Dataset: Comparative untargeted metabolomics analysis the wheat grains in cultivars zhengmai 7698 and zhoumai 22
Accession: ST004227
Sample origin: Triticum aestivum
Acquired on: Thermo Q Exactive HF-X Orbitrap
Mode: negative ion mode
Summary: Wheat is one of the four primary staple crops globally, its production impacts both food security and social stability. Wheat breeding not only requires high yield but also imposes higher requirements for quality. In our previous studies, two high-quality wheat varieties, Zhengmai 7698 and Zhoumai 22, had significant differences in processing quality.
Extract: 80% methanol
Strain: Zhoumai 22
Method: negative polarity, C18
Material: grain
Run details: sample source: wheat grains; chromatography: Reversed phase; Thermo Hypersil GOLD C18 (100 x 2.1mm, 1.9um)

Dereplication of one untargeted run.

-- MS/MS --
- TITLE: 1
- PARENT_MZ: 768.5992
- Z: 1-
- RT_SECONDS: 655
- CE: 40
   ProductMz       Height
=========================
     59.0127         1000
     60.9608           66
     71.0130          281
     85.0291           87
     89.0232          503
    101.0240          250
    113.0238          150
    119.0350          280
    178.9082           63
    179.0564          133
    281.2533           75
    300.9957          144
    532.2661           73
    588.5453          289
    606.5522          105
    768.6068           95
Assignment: [M-H]- of HexCer 38:2;O3, C44H83NO9.
Peak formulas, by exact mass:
- 119.0350 C4H7O4-
- 113.0238 C5H5O3-
- 101.0240 C4H5O3-
- 89.0232 C3H5O3-
- 85.0291 C4H5O2-
- 71.0130 C3H3O2-
- 59.0127 C2H3O2-

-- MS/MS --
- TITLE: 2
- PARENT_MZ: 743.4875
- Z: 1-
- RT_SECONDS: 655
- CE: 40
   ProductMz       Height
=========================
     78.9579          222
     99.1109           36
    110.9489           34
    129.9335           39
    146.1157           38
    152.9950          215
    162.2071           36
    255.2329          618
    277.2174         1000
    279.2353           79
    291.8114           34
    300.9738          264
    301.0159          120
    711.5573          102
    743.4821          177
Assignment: Head-group and chain ions give phosphatidylglycerol (or its isomer BMP): PG 16:0_18:3, C40H73O10P, [M-H]-.
Peak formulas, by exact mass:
- 743.4821 C40H72O10P- (precursor)
- 152.9950 C3H6O5P-
- 78.9579 O3P-

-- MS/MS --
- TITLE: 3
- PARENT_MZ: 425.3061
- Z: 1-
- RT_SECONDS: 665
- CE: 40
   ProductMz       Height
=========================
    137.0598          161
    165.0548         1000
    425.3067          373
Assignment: Ion C28H41O3-, likely [M-H]- of C28H42O3; structure open.
Peak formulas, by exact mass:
- 425.3067 C28H41O3- (precursor)
- 165.0548 C9H9O3-
- 137.0598 C8H9O2-

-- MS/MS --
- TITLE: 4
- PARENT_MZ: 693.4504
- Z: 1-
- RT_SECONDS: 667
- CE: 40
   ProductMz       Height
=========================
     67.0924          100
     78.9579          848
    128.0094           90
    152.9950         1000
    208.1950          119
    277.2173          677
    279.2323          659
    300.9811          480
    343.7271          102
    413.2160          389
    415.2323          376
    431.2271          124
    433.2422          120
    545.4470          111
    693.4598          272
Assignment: phosphatidic acid; PA 18:2_18:3; C39H67O8P; [M-H]-.
Peak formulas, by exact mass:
- 152.9950 C3H6O5P-
- 78.9579 O3P-
